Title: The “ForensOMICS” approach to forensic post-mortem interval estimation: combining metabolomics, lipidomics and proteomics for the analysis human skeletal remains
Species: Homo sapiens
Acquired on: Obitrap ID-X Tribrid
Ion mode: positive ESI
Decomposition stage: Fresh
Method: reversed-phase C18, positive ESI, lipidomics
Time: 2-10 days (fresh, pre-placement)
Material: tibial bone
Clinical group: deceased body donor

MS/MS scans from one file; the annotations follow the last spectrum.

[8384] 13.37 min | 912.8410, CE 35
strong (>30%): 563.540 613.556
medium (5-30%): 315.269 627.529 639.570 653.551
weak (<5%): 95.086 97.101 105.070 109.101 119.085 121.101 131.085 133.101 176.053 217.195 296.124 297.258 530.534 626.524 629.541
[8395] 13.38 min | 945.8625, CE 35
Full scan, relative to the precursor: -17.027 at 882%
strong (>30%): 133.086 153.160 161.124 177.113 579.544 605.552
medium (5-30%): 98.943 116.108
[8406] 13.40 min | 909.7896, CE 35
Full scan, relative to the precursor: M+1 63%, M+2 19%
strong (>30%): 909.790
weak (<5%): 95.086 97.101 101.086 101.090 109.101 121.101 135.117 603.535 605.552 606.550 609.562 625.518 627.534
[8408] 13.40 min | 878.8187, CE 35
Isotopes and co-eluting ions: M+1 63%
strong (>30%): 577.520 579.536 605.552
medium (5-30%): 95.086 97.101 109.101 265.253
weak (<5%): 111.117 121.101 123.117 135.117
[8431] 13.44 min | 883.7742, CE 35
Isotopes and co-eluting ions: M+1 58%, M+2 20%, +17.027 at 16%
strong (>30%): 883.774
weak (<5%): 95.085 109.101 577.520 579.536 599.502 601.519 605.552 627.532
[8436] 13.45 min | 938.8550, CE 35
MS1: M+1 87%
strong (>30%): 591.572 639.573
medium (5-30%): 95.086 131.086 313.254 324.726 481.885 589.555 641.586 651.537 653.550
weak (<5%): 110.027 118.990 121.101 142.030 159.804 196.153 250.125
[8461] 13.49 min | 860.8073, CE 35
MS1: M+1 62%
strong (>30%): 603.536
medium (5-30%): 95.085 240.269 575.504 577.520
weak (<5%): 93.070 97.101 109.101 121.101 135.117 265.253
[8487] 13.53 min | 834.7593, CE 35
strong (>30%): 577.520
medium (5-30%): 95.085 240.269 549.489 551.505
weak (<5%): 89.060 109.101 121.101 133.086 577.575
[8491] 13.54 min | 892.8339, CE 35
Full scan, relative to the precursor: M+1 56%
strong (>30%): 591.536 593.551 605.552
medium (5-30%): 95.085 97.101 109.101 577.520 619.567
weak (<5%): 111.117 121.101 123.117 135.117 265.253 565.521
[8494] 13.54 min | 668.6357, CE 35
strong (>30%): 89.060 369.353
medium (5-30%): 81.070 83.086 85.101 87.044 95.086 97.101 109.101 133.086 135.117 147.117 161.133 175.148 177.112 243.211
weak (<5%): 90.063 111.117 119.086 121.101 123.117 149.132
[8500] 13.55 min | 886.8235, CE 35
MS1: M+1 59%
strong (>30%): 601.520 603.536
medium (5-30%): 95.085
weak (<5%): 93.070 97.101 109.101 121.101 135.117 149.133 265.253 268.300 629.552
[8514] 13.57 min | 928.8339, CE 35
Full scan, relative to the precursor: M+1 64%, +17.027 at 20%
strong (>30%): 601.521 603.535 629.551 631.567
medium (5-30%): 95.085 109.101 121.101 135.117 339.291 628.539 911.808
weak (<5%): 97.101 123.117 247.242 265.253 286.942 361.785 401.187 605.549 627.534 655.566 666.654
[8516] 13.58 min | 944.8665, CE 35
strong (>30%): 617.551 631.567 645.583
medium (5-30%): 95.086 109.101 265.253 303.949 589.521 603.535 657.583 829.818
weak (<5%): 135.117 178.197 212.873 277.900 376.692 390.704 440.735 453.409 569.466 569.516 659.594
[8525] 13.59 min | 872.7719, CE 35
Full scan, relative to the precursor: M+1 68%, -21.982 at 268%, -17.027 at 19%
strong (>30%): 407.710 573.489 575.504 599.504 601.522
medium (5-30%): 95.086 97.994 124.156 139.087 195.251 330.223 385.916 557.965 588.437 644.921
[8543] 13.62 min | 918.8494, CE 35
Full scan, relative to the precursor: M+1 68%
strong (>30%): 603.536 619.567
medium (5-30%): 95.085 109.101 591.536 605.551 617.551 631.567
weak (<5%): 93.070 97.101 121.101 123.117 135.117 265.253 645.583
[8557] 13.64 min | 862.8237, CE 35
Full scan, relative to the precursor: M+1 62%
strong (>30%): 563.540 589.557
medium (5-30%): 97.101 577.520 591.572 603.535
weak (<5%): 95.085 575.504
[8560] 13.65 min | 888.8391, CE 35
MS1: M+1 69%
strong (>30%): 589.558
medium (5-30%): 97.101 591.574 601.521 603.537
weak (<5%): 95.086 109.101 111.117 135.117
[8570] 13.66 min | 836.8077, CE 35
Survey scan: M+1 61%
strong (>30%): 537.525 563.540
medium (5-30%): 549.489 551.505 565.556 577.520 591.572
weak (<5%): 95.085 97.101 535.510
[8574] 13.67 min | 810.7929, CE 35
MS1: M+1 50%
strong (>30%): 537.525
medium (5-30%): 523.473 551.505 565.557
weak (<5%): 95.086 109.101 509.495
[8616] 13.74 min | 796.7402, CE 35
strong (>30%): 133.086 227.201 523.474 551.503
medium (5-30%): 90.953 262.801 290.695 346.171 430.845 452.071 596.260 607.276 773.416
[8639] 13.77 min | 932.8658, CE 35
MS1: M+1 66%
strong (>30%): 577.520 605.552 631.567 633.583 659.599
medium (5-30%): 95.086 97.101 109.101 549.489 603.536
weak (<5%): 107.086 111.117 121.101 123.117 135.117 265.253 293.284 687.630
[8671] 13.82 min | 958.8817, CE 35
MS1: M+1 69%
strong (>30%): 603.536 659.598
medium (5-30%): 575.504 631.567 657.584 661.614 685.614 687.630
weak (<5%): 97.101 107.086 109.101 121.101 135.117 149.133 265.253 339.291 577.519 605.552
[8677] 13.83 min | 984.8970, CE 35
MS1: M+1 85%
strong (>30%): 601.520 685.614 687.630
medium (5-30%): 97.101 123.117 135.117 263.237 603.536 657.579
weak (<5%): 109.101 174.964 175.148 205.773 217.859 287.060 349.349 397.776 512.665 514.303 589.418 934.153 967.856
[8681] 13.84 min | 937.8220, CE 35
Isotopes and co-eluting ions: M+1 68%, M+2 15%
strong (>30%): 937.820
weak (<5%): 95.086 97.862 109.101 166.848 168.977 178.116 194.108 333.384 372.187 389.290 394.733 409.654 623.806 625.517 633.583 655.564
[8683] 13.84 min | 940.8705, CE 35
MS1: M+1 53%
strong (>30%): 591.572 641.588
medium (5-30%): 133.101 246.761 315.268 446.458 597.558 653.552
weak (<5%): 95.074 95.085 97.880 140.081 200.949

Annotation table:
8384 (912.8410): Likely formula C59H106O5 ([M+NH4]+, ion C59H110NO5+). Likely class: Glycerolipids.
Fragment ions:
217.195: C16H25+
297.258: C22H33+
315.269: C22H35O+
563.540: C37H71O3+
613.556: C41H73O3+
639.570: C43H75O3+
8395 (945.8625): Composition C59H113N2O6+; not identified further. Another ion of the same compound would help confirm this.
Fragment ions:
605.552: C39H73O4+
8406 (909.7896): Likely formula C57H106O6 ([M+Na]+, ion C57H106NaO6+). Likely class: Glycerolipids.
Fragment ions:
95.086: C7H11+
97.101: C7H13+
109.101: C8H13+
121.101: C9H13+
135.117: C10H15+
603.535: C39H71O4+
605.552: C39H73O4+
609.562: C42H73O2+
625.518: C39H70NaO4+
909.790: C57H106NaO6+ (precursor)
8408 (878.8187): Level 3: TG 52:1 | C55H104O6 | [M+NH4]+.
Fragment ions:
95.086: C7H11+
97.101: C7H13+
109.101: C8H13+
123.117: C9H15+
265.253: C18H33O+
577.520: C37H69O4+
579.536: C37H71O4+
605.552: C39H73O4+
8431 (883.7742): Likely formula C55H104O6 ([M+Na]+, ion C55H104NaO6+). Likely class: Glycerolipids. Confidence 0.98.
Fragment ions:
95.085: C7H11+
109.101: C8H13+
577.520: C37H69O4+
579.536: C37H71O4+
599.502: C37H68NaO4+
605.552: C39H73O4+
627.532: C39H72NaO4+
883.774: C55H104NaO6+ (precursor)
8436 (938.8550): Tentative composition C61H112NO5+.
Fragment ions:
95.086: C7H11+
131.086: C10H11+
313.254: C22H33O+
589.555: C39H73O3+
591.572: C39H75O3+
639.573: C43H75O3+
641.586: C43H77O3+
653.550: C43H73O4+
8461 (860.8073): Likely formula C55H102O5 ([M+NH4]+, ion C55H106NO5+). Likely class: Glycerolipids.
Fragment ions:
95.085: C7H11+
240.269: C16H34N+
265.253: C18H33O+
575.504: C37H67O4+
577.520: C37H69O4+
603.536: C39H71O4+
8487 (834.7593): Likely formula C52H96O6 ([M+NH4]+, ion C52H100NO6+). Likely class: Glycerolipids. Confidence 0.92.
Fragment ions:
95.085: C7H11+
240.269: C16H34N+
549.489: C35H65O4+
551.505: C35H67O4+
577.520: C37H69O4+
8491 (892.8339): [M+NH4]+ of TG 53:1, C56H106O6 (rule-based lipid annotation).
Fragment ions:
95.085: C7H11+
97.101: C7H13+
109.101: C8H13+
265.253: C18H33O+
577.520: C37H69O4+
591.536: C38H71O4+
593.551: C38H73O4+
605.552: C39H73O4+
619.567: C40H75O4+
8494 (668.6357): Tentative: CE 18:1 (C45H78O2, [M+NH4]+). Double-bond position and branching are not determined. Class: cholesteryl ester.
Fragment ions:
81.070: C6H9+
83.086: C6H11+
85.101: C6H13+
95.086: C7H11+
97.101: C7H13+
109.101: C8H13+
111.117: C8H15+
119.086: C9H11+
121.101: C9H13+
123.117: C9H15+
135.117: C10H15+
147.117: C11H15+
149.132: C11H17+
161.133: C12H17+
175.148: C13H19+
243.211: C18H27+
369.353: C27H45+
8500 (886.8235): Likely formula C57H104O5 ([M+NH4]+, ion C57H108NO5+). Likely class: Glycerolipids.
Fragment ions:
95.085: C7H11+
109.101: C8H13+
268.300: C18H38N+
601.520: C39H69O4+
603.536: C39H71O4+
629.552: C41H73O4+
8514 (928.8339): triacylglycerol; TG 56:4; C59H106O6; [M+NH4]+.
Fragment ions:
95.085: C7H11+
97.101: C7H13+
109.101: C8H13+
121.101: C9H13+
135.117: C10H15+
265.253: C18H33O+
339.291: C21H39O3+
601.521: C39H69O4+
603.535: C39H71O4+
605.549: C39H73O4+
627.534: C41H71O4+
629.551: C41H73O4+
631.567: C41H75O4+
911.808: C59H107O6+ (NH3 lost)
8516 (944.8665): Lipid: TG 57:3 (C60H110O6, [M+NH4]+).
Fragment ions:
95.086: C7H11+
109.101: C8H13+
265.253: C18H33O+
453.409: C32H53O+
569.516: C35H69O5+
589.521: C38H69O4+
603.535: C39H71O4+
617.551: C40H73O4+
631.567: C41H75O4+
645.583: C42H77O4+
657.583: C43H77O4+
829.818: C59H105O+ (CH9NO5 lost)
8525 (872.7719): Composition C55H102NO6+; not identified further. Likely class: Glycerolipids. Confidence 1.00.
Fragment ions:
95.086: C7H11+
330.223: C24H28N+
573.489: C37H65O4+
575.504: C37H67O4+
588.437: C36H60O6+•
599.504: C39H67O4+
8543 (918.8494): Lipid: TG 55:2 (C58H108O6, [M+NH4]+).
Fragment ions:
95.085: C7H11+
109.101: C8H13+
121.101: C9H13+
135.117: C10H15+
265.253: C18H33O+
591.536: C38H71O4+
603.536: C39H71O4+
605.551: C39H73O4+
617.551: C40H73O4+
619.567: C40H75O4+
631.567: C41H75O4+
8557 (862.8237): Tentative composition C55H108NO5+.
Fragment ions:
97.101: C7H13+
563.540: C37H71O3+
577.520: C37H69O4+
589.557: C39H73O3+
591.572: C39H75O3+
8560 (888.8391): Likely formula C57H106O5 ([M+NH4]+, ion C57H110NO5+). Likely class: Glycerolipids.
Fragment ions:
97.101: C7H13+
589.558: C39H73O3+
591.574: C39H75O3+
603.537: C39H71O4+
8570 (836.8077): Tentative composition C53H106NO5+.
Fragment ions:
537.525: C35H69O3+
551.505: C35H67O4+
563.540: C37H71O3+
565.556: C37H73O3+
591.572: C39H75O3+
8574 (810.7929): Tentative composition C51H104NO5+.
Fragment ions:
509.495: C33H65O3+
537.525: C35H69O3+
565.557: C37H73O3+
8616 (796.7402): triacylglycerol; TG 46:0; C49H94O6; [M+NH4]+. Sum composition; the individual chains are not resolved.
Fragment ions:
227.201: C14H27O2+
523.474: C33H63O4+
551.503: C35H67O4+
8639 (932.8658): Level 3: TG 56:2 | C59H110O6 | [M+NH4]+.
Fragment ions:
95.086: C7H11+
97.101: C7H13+
109.101: C8H13+
121.101: C9H13+
135.117: C10H15+
549.489: C35H65O4+
577.520: C37H69O4+
603.536: C39H71O4+
605.552: C39H73O4+
631.567: C41H75O4+
633.583: C41H77O4+
659.599: C43H79O4+
8671 (958.8817): triacylglycerol; TG 58:3; C61H112O6; [M+NH4]+.
Fragment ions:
109.101: C8H13+
135.117: C10H15+
265.253: C18H33O+
575.504: C37H67O4+
603.536: C39H71O4+
631.567: C41H75O4+
657.584: C43H77O4+
659.598: C43H79O4+
661.614: C43H81O4+
685.614: C45H81O4+
687.630: C45H83O4+
8677 (984.8970): Lipid: TG 60:4 (C63H114O6, [M+NH4]+). Only the total of carbons and double bonds is known.
Fragment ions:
97.101: C7H13+
109.101: C8H13+
123.117: C9H15+
135.117: C10H15+
175.148: C13H19+
263.237: C18H31O+
601.520: C39H69O4+
603.536: C39H71O4+
685.614: C45H81O4+
687.630: C45H83O4+
8681 (937.8220): Tentative composition C59H110NaO6+.
Fragment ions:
95.086: C7H11+
109.101: C8H13+
194.108: C15H14+•
389.290: C21H41O6+
625.517: C39H70NaO4+
633.583: C41H77O4+
937.820: C59H110NaO6+ (precursor)
8683 (940.8705): Likely formula C61H110O5 ([M+NH4]+, ion C61H114NO5+). Likely class: Glycerolipids. Confidence 0.97.
Fragment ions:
95.085: C7H11+
315.268: C22H35O+
591.572: C39H75O3+
641.588: C43H77O3+
